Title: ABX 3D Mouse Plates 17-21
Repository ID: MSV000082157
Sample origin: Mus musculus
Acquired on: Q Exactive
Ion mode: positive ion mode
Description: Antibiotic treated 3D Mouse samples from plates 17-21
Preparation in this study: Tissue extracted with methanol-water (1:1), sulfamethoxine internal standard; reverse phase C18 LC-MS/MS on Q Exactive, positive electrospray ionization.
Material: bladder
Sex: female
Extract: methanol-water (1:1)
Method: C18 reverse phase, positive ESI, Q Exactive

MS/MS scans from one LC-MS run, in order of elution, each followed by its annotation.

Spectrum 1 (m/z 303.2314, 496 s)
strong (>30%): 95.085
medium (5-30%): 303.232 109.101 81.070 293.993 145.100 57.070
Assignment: Composition C20H31O2+; not identified further. Estimated probability 0.99.
Peak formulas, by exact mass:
303.232 C20H31O2+ (precursor)
145.100 C11H13+
109.101 C8H13+
95.085 C7H11+
81.070 C6H9+
57.070 C4H9+

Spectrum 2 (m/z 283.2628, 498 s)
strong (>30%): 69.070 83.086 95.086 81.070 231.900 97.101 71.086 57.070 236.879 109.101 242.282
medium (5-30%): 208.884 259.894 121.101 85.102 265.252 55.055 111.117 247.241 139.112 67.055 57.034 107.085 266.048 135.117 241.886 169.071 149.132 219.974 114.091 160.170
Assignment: Composition C18H35O2+; not identified further. Estimated probability 1.00.
Peak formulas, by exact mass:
265.252 C18H33O+ loss of H2O
247.241 C18H31+ loss of 2 H2O
149.132 C11H17+
139.112 C9H15O+
135.117 C10H15+
121.101 C9H13+
111.117 C8H15+
109.101 C8H13+
107.085 C8H11+
97.101 C7H13+
95.086 C7H11+
85.102 C6H13+
83.086 C6H11+
81.070 C6H9+
71.086 C5H11+
69.070 C5H9+
67.055 C5H7+
57.070 C4H9+
57.034 C3H5O+
55.055 C4H7+

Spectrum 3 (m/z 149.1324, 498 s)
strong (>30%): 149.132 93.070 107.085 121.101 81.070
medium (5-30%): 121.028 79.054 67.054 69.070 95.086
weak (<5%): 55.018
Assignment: Composition C11H17+; not identified further. Estimated probability 1.00.
Peak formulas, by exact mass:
149.132 C11H17+ (precursor)
121.101 C9H13+ loss of C2H4
107.085 C8H11+ loss of C3H6
95.086 C7H11+ loss of C4H6
93.070 C7H9+ loss of C4H8
81.070 C6H9+ loss of C5H8
79.054 C6H7+ loss of C5H10
69.070 C5H9+ loss of C6H8
67.054 C5H7+ loss of C6H10

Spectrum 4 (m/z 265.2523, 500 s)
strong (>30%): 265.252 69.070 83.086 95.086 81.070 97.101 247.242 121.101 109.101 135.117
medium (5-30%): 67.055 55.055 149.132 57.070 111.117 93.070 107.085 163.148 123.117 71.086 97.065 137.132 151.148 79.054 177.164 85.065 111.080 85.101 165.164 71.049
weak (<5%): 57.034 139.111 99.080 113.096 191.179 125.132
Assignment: Composition C18H33O+; not identified further. Class: Fatty Acyls. Estimated probability 1.00.
Peak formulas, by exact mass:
265.252 C18H33O+ (precursor)
247.242 C18H31+ loss of H2O
191.179 C14H23+ loss of C4H10O
177.164 C13H21+ loss of C5H12O
165.164 C12H21+
163.148 C12H19+
151.148 C11H19+
149.132 C11H17+
139.111 C9H15O+
137.132 C10H17+
135.117 C10H15+
125.132 C9H17+
123.117 C9H15+
121.101 C9H13+
113.096 C7H13O+
111.117 C8H15+
111.080 C7H11O+
109.101 C8H13+
107.085 C8H11+
99.080 C6H11O+
97.101 C7H13+
97.065 C6H9O+
95.086 C7H11+
93.070 C7H9+
85.101 C6H13+
85.065 C5H9O+
83.086 C6H11+
81.070 C6H9+
79.054 C6H7+
71.086 C5H11+
71.049 C4H7O+
69.070 C5H9+
67.055 C5H7+
57.070 C4H9+
57.034 C3H5O+
55.055 C4H7+

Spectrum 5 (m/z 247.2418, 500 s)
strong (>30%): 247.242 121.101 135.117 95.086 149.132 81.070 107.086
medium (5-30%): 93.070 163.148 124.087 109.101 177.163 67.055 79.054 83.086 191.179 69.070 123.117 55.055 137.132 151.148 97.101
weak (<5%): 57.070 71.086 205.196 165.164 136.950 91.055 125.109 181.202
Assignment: Composition C18H31+; not identified further. Estimated probability 1.00.
Peak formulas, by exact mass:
247.242 C18H31+ (precursor)
205.196 C15H25+ loss of C3H6
191.179 C14H23+ loss of C4H8
177.163 C13H21+ loss of C5H10
165.164 C12H21+ loss of C6H10
163.148 C12H19+ loss of C6H12
151.148 C11H19+ loss of C7H12
149.132 C11H17+ loss of C7H14
137.132 C10H17+
135.117 C10H15+
123.117 C9H15+
121.101 C9H13+
109.101 C8H13+
107.086 C8H11+
97.101 C7H13+
95.086 C7H11+
93.070 C7H9+
83.086 C6H11+
81.070 C6H9+
79.054 C6H7+
71.086 C5H11+
69.070 C5H9+
67.055 C5H7+
57.070 C4H9+
55.055 C4H7+

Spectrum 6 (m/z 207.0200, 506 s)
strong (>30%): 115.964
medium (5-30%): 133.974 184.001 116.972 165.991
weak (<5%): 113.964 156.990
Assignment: Unassigned.

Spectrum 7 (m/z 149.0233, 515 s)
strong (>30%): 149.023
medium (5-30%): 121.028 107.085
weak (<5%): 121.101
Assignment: Composition C8H5O3+; not identified further. Estimated probability 0.98.
Peak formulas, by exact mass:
149.023 C8H5O3+ (precursor)
121.028 C7H5O2+ loss of CO

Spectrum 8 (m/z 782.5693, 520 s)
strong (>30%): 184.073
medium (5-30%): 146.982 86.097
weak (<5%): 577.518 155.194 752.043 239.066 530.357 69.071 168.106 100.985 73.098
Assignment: Composition C42H82NNaO8P+; not identified further. Class: Glycerophospholipids. Estimated probability 0.95.
Peak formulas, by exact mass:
146.982 C2H5NaO4P+
86.097 C5H12N+

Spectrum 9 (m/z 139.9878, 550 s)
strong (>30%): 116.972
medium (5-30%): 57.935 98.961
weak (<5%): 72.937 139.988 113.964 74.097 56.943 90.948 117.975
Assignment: No annotation.

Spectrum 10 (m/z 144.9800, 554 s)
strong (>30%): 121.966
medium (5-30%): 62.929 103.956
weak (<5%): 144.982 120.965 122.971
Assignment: Not annotated.

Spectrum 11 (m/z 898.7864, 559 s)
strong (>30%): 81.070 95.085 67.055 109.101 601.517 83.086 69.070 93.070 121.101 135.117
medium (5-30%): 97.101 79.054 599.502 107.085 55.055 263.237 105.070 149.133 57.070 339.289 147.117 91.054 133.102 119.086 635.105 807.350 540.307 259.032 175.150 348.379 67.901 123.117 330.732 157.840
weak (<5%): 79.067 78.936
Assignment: [M+NH4]+ of TG 54:5, C57H100O6 (rule-based lipid annotation). Only the total of carbons and double bonds is known.
Peak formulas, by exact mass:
601.517 C39H69O4+
599.502 C39H67O4+
339.289 C21H39O3+
263.237 C18H31O+
149.133 C11H17+
147.117 C11H15+
135.117 C10H15+
133.102 C10H13+
123.117 C9H15+
121.101 C9H13+
119.086 C9H11+
109.101 C8H13+
107.085 C8H11+
105.070 C8H9+
97.101 C7H13+
95.085 C7H11+
93.070 C7H9+
91.054 C7H7+
83.086 C6H11+
81.070 C6H9+
79.054 C6H7+
69.070 C5H9+
67.055 C5H7+
57.070 C4H9+
55.055 C4H7+

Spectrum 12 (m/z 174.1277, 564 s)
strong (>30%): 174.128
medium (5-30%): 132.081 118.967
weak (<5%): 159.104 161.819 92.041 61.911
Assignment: Ion C12H16N+, likely [M+H]+ of C12H15N; structure open. Estimated probability 0.91.
Peak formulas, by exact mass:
174.128 C12H16N+ (precursor)
159.104 C11H13N+•
132.081 C9H10N+ loss of C3H6

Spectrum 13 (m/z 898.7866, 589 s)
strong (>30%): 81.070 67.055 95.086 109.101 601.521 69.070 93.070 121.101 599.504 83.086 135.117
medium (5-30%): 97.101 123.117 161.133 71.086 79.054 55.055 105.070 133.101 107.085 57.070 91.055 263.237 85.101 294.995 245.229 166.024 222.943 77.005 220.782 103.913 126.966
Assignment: [M+NH4]+ of TG 54:5, C57H100O6 (rule-based lipid annotation).
Peak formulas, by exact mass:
601.521 C39H69O4+
599.504 C39H67O4+
263.237 C18H31O+
161.133 C12H17+
135.117 C10H15+
133.101 C10H13+
123.117 C9H15+
121.101 C9H13+
109.101 C8H13+
107.085 C8H11+
105.070 C8H9+
97.101 C7H13+
95.086 C7H11+
93.070 C7H9+
91.055 C7H7+
85.101 C6H13+
83.086 C6H11+
81.070 C6H9+
79.054 C6H7+
71.086 C5H11+
69.070 C5H9+
67.055 C5H7+
57.070 C4H9+
55.055 C4H7+

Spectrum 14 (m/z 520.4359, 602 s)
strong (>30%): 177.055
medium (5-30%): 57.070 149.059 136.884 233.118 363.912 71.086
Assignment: Ion C32H58NO4+, likely [M+NH4]+ of C32H54O4; structure open. Estimated probability 0.99.
Peak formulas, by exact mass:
233.118 C14H17O3+
177.055 C10H9O3+
149.059 C9H9O2+
71.086 C5H11+
57.070 C4H9+

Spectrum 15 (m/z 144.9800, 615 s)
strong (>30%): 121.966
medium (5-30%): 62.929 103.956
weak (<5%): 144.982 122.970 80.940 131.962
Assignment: Unassigned.

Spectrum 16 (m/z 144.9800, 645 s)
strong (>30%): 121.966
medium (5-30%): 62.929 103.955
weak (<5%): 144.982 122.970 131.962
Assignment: Unknown.

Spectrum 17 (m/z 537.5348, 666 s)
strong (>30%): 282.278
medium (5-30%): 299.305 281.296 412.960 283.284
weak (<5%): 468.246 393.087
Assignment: Ion C34H69N2O2+, likely [M+H]+ of C34H68N2O2; structure open. Class: Fatty Acyls. Estimated probability 0.99.
Peak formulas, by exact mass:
299.305 C18H39N2O+
282.278 C18H36NO+
281.296 C18H37N2+
Ranked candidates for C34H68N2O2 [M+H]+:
0.58 N-[2-(hexadecanoylamino)ethyl]hexadecanamide, CCCCCCCCCCCCCCCC(=O)NCCNC(=O)CCCCCCCCCCCCCCC
0.42 something else

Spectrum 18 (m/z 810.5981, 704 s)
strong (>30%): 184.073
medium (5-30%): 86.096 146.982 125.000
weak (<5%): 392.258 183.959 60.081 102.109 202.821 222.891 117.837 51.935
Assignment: Ion C46H85NO8P+, likely [M+H]+ of C46H84NO8P; structure open. Class: Glycerophospholipids. Estimated probability 0.92.
Peak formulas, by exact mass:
184.073 C5H15NO4P+
125.000 C2H6O4P+
86.096 C5H12N+
